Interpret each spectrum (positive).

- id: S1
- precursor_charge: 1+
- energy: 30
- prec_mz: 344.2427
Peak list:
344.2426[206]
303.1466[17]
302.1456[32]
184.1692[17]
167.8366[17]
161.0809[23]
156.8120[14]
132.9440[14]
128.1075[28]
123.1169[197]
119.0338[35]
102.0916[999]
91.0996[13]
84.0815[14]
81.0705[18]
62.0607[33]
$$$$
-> Ion C18H34NO5+, likely [M+H]+ of C18H33NO5; structure open. Class: Fatty Acyls. Retention 9.1 min.
Annotated peaks: 344.2426 precursor; 123.1169 C9H15+; 102.0916 C5H12NO+
Ranked candidates for C18H33NO5 [M+H]+: CCCOC(=O)CCC(=O)OC1CC(C)(C)N(CCO)C(C)(C)C1 (in silico): 0.07; CC(C)OC(=O)CCC(=O)OC1CC(C)(C)N(CCO)C(C)(C)C1 (in silico): 0.04; none of these: 0.89

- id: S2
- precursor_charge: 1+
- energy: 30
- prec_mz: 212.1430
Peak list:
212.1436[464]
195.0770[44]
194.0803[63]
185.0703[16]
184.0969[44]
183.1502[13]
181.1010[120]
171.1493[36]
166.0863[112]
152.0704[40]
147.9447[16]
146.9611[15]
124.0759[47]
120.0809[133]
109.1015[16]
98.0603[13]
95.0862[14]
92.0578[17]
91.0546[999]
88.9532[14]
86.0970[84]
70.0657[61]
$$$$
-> Ion C15H18N+, likely [M+H]+ of C15H17N; structure open. Retention 9.1 min.
Annotated peaks: 212.1436 precursor; 181.1010 C14H13+ loss of CH5N; 120.0809 C8H10N+ loss of C7H8; 91.0546 C7H7+ loss of C8H11N; 86.0970 C5H12N+ loss of C10H6; 70.0657 C4H8N+ loss of C11H10
Ranked candidates for C15H17N [M+H]+: dibemethine, CN(Cc1ccccc1)Cc1ccccc1: 0.44; none of these: 0.56

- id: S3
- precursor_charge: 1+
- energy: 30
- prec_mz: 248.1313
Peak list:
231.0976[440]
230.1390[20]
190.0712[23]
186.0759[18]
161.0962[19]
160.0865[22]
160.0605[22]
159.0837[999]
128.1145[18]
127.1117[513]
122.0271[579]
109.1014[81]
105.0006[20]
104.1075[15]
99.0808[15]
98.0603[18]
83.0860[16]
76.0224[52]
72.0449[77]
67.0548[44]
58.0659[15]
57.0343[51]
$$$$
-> Ion C11H22NO3S+, likely [M+H]+ of C11H21NO3S; structure open. Class: Carboxylic acids and derivatives. Retention 9.1 min.
Annotated peaks: 159.0837 C8H15OS+ loss of C3H7NO2; 127.1117 C8H15O+ loss of C3H7NO2S; 122.0271 C3H8NO2S+ loss of C8H14O; 109.1014 C8H13+ loss of C3H9NO3S; 76.0224 C2H6NS+ loss of C9H16O3; 72.0449 C3H6NO+ loss of C8H16O2S; 67.0548 C5H7+ loss of C6H15NO3S; 57.0343 C3H5O+ loss of C8H17NO2S
Ranked candidates for C11H21NO3S [M+H]+: CCCCCC(=O)CCSCC(N)C(=O)O (in silico): 0.10; none of these: 0.90

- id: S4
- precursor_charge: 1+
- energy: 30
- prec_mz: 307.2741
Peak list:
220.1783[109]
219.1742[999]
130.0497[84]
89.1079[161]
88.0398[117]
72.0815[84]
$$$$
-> Ion C19H35N2O+, likely [M+H]+ of C19H34N2O; structure open. Class: Benzene and substituted derivatives. Retention 9.2 min.
Annotated peaks: 219.1742 C15H23O+ loss of C4H12N2; 89.1079 C4H13N2+; 72.0815 C4H10N+
Ranked candidates for C19H34N2O [M+H]+: CN(C)CCNCc1cc(C(C)(C)C)c(O)c(C(C)(C)C)c1: 0.22; CC(C)(C)c1cc(CNCCCCN)cc(C(C)(C)C)c1O (in silico): 0.10; none of these: 0.68

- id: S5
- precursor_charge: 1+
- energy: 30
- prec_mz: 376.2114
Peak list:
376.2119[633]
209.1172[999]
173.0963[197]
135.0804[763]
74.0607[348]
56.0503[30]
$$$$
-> Composition C21H30NO5+; not identified further. Retention 9.3 min.
Annotated peaks: 376.2119 precursor; 209.1172 C12H17O3+ loss of C9H13NO2; 173.0963 C12H13O+; 135.0804 C9H11O+; 74.0607 C3H8NO+

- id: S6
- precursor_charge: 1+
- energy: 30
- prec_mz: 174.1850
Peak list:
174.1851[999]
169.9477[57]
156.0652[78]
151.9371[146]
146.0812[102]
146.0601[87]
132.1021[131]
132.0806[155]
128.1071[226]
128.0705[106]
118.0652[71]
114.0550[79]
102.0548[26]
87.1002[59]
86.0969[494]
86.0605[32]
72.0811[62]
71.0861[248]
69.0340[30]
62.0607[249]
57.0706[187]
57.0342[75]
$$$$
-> Ion C10H24NO+, likely [M+H]+ of C10H23NO; structure open. Retention 9.4 min.
Annotated peaks: 174.1851 precursor; 86.0969 C5H12N+ loss of C5H12O; 72.0811 C4H10N+ loss of C6H14O; 71.0861 C5H11+ loss of C5H13NO; 62.0607 C2H8NO+ loss of C8H16; 57.0706 C4H9+ loss of C6H15NO; 57.0342 C3H5O+ loss of C7H19N
Ranked candidates for C10H23NO [M+H]+: 2-(octan-3-ylamino)ethanol, CCCCCC(CC)NCCO: 0.19; none of these: 0.81

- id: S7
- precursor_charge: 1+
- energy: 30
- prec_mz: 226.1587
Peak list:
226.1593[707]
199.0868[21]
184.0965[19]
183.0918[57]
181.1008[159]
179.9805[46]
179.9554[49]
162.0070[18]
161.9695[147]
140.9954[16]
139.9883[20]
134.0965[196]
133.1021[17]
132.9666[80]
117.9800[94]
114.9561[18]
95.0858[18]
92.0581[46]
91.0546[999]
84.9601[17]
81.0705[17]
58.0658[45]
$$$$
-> Composition C16H20N+; not identified further. Retention 9.5 min.
Annotated peaks: 226.1593 precursor; 181.1008 C14H13+ loss of C2H7N; 134.0965 C9H12N+ loss of C7H8; 91.0546 C7H7+ loss of C9H13N; 58.0658 C3H8N+ loss of C13H12

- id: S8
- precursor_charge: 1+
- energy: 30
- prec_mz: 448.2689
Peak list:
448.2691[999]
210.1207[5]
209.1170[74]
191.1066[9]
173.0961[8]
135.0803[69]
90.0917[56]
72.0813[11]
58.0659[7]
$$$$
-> Ion formula probably C25H38NO6+. Retention 9.5 min.
Annotated peaks: 448.2691 precursor; 209.1170 C12H17O3+; 191.1066 C12H15O2+; 173.0961 C12H13O+; 135.0803 C9H11O+; 90.0917 C4H12NO+; 72.0813 C4H10N+; 58.0659 C3H8N+

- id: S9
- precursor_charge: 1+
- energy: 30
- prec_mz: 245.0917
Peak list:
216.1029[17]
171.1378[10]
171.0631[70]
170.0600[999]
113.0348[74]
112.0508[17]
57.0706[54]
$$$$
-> Ion C13H13N2O3+, likely [M+H]+ of C13H12N2O3; structure open. Retention 9.5 min.
Annotated peaks: 170.0600 C11H8NO+ loss of C2H5NO2; 113.0348 C4H5N2O2+ loss of C9H8O
Ranked candidates for C13H12N2O3 [M+H]+: 2-[3-(1H-indol-2-yl)prop-2-enoylamino]acetic acid, O=C(O)CNC(=O)C=Cc1cc2ccccc2[nH]1: 0.29; Indolyl-3-acryloylglycine, O=C(O)CNC(=O)C=Cc1c[nH]c2ccccc12: 0.22; none of these: 0.49

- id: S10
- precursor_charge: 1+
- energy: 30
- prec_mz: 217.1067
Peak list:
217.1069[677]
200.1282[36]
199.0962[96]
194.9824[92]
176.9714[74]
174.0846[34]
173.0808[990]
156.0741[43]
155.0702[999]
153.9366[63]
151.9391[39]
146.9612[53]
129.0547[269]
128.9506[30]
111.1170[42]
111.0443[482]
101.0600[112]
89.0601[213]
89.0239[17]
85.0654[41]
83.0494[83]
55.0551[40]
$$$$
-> Composition C10H17O5+; not identified further. Retention 9.5 min.
Annotated peaks: 217.1069 precursor; 199.0962 C10H15O4+ loss of H2O; 173.0808 C8H13O4+ loss of C2H4O; 155.0702 C8H11O3+ loss of C2H6O2; 129.0547 C6H9O3+ loss of C4H8O2; 111.1170 C8H15+ loss of C2H2O5; 111.0443 C6H7O2+ loss of C4H10O3; 101.0600 C5H9O2+ loss of C5H8O3; 89.0601 C4H9O2+ loss of C6H8O3; 85.0654 C5H9O+ loss of C5H8O4; 83.0494 C5H7O+ loss of C5H10O4; 55.0551 C4H7+ loss of C6H10O5

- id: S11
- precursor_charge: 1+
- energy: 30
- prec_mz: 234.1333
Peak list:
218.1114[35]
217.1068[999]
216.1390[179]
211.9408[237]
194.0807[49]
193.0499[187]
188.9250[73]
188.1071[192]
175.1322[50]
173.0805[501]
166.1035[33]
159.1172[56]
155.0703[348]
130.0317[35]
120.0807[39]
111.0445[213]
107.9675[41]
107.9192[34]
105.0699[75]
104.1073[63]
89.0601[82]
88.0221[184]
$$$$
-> Composition C10H20NO5+; not identified further. Retention 9.5 min.
Annotated peaks: 217.1068 C10H17O5+ loss of NH3; 175.1322 C9H19O3+ loss of CHNO2; 173.0805 C8H13O4+ loss of C2H7NO; 155.0703 C8H11O3+ loss of C2H9NO2; 111.0445 C6H7O2+ loss of C4H13NO3; 105.0699 C8H9+ loss of C2H11NO5; 104.1073 C5H14NO+ loss of C5H6O4; 89.0601 C4H9O2+ loss of C6H11NO3

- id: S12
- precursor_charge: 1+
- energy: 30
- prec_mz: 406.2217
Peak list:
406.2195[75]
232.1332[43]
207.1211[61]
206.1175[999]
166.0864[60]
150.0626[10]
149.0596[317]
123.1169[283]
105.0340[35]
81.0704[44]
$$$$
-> Ion formula probably C22H32NO6+. Retention 9.6 min.
Annotated peaks: 406.2195 precursor; 232.1332 C14H18NO2+ loss of C8H14O4; 206.1175 C12H16NO2+; 166.0864 C9H12NO2+; 149.0596 C9H9O2+; 123.1169 C9H15+; 81.0704 C6H9+

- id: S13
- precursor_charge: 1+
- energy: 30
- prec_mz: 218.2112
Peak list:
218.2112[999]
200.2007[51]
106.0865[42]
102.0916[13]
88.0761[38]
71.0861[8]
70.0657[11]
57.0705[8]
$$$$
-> Composition C12H28NO2+; not identified further. Retention 9.6 min.
Annotated peaks: 218.2112 precursor; 200.2007 C12H26NO+ loss of H2O; 106.0865 C4H12NO2+ loss of C8H16; 102.0916 C5H12NO+ loss of C7H16O; 88.0761 C4H10NO+ loss of C8H18O; 71.0861 C5H11+ loss of C7H17NO2; 70.0657 C4H8N+ loss of C8H20O2; 57.0705 C4H9+ loss of C8H19NO2

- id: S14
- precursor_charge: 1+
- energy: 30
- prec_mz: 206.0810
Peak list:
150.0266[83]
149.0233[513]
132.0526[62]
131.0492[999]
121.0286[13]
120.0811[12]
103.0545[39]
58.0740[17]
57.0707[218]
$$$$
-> Composition C11H12NO3+; not identified further. Retention 9.7 min.
Annotated peaks: 149.0233 C8H5O3+ loss of C3H7N; 131.0492 C9H7O+ loss of C2H5NO2

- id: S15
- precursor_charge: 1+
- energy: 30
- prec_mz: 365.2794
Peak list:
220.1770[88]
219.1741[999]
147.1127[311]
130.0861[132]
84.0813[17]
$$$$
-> Ion C21H37N2O3+, likely [M+H]+ of C21H36N2O3; structure open. Class: Carboxylic acids and derivatives. Retention 9.8 min.
Annotated peaks: 219.1741 C15H23O+ loss of C6H14N2O2; 147.1127 C6H15N2O2+; 130.0861 C6H12NO2+
Ranked candidates for C21H36N2O3 [M+H]+: CC(C)(C)c1cc(CNCCCCC(N)C(=O)O)cc(C(C)(C)C)c1O (in silico): 0.20; none of these: 0.80

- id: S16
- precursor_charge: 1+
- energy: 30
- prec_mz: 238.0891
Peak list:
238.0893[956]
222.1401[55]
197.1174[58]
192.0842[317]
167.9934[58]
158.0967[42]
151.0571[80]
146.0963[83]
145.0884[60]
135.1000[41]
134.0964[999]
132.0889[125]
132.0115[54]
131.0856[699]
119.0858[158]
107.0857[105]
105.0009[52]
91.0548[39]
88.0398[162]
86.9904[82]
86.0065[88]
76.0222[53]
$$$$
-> Ion C12H16NO2S+, likely [M+H]+ of C12H15NO2S; structure open. Retention 9.8 min.
Annotated peaks: 238.0893 precursor; 192.0842 C11H14NS+ loss of CH2O2; 158.0967 C11H12N+ loss of CH4O2S; 151.0571 C9H11S+ loss of C3H5NO2; 146.0963 C10H12N+ loss of C2H4O2S; 134.0964 C9H12N+ loss of C3H4O2S; 132.0115 C4H6NO2S+ loss of C8H10; 131.0856 C10H11+ loss of C2H5NO2S; 119.0858 C9H11+ loss of C3H5NO2S; 107.0857 C8H11+ loss of C4H5NO2S; 105.0009 C3H5O2S+ loss of C9H11N; 88.0398 C3H6NO2+ loss of C9H10S; 86.9904 C3H3OS+ loss of C9H13NO; 86.0065 C3H4NS+ loss of C9H12O2; 76.0222 C2H6NS+ loss of C10H10O2

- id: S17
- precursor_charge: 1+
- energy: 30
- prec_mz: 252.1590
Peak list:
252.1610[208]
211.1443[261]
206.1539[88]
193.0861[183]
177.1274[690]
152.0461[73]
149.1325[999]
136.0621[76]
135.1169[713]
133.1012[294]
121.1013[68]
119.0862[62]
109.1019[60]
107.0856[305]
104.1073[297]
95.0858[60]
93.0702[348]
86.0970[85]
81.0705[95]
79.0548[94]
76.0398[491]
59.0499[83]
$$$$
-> Composition C14H22NO3+; not identified further. Retention 9.8 min.
Annotated peaks: 252.1610 precursor; 206.1539 C13H20NO+ loss of CH2O2; 193.0861 C11H13O3+ loss of C3H9N; 177.1274 C12H17O+ loss of C2H5NO2; 149.1325 C11H17+ loss of C3H5NO3; 135.1169 C10H15+ loss of C4H7NO3; 133.1012 C10H13+ loss of C4H9NO3; 121.1013 C9H13+ loss of C5H9NO3; 119.0862 C9H11+ loss of C5H11NO3; 109.1019 C8H13+ loss of C6H9NO3; 107.0856 C8H11+ loss of C6H11NO3; 104.1073 C5H14NO+ loss of C9H8O2; 95.0858 C7H11+ loss of C7H11NO3; 93.0702 C7H9+ loss of C7H13NO3; 86.0970 C5H12N+ loss of C9H10O3; 81.0705 C6H9+ loss of C8H13NO3; 79.0548 C6H7+ loss of C8H15NO3; 76.0398 C2H6NO2+ loss of C12H16O; 59.0499 C3H7O+ loss of C11H15NO2

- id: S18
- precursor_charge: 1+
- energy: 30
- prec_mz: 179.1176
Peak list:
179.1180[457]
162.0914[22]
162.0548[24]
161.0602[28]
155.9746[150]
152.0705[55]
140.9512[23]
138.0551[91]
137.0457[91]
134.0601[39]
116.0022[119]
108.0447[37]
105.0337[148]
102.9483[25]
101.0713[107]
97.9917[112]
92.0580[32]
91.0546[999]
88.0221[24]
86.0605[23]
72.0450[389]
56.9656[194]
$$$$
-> Composition C10H15N2O+; not identified further. Class: Benzene and substituted derivatives. Retention 9.8 min.
Annotated peaks: 179.1180 precursor; 105.0337 C7H5O+ loss of C3H10N2; 101.0713 C4H9N2O+ loss of C6H6; 91.0546 C7H7+ loss of C3H8N2O; 72.0450 C3H6NO+ loss of C7H9N

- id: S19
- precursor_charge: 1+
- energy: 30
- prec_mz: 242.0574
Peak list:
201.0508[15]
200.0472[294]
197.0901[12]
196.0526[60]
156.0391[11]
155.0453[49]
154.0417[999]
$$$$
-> Ion C11H13ClNO3+, likely [M+H]+ of C11H12ClNO3; structure open. Class: Carboxylic acids and derivatives. Retention 9.9 min.
Annotated peaks: 200.0472 C9H11ClNO2+ loss of C2H2O; 196.0526 C10H11ClNO+ loss of CH2O2; 154.0417 C8H9ClN+ loss of C3H4O3
Ranked candidates for C11H12ClNO3 [M+H]+: N-acetyl-4-chlorophenylalanine, CC(=O)NC(Cc1ccc(Cl)cc1)C(=O)O: 0.19; 2-acetamido-3-(3-chlorophenyl)propanoic acid, CC(=O)NC(Cc1cccc(Cl)c1)C(=O)O: 0.09; 2-acetamido-3-(2-chlorophenyl)propanoic acid, CC(=O)NC(Cc1ccccc1Cl)C(=O)O: 0.07; none of these: 0.65

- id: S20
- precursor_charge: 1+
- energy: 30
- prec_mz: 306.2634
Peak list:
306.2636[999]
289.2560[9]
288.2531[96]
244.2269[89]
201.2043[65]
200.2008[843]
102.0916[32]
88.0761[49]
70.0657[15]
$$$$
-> Ion C16H36NO4+, likely [M+H]+ of C16H35NO4; structure open. Retention 9.9 min.
Annotated peaks: 306.2636 precursor; 288.2531 C16H34NO3+ loss of H2O; 244.2269 C14H30NO2+ loss of C2H6O2; 200.2008 C12H26NO+ loss of C4H10O3; 88.0761 C4H10NO+

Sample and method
Species: Mus musculus
Acquired on: Thermo Q Exactive Orbitrap
Method: positive mode
Treatment: unilateral ischemia-reperfusion (UIR)
Strain: C57BL/6
Material: kidney
Time: day 21 after surgery
Run details: surgery: UIR
Project: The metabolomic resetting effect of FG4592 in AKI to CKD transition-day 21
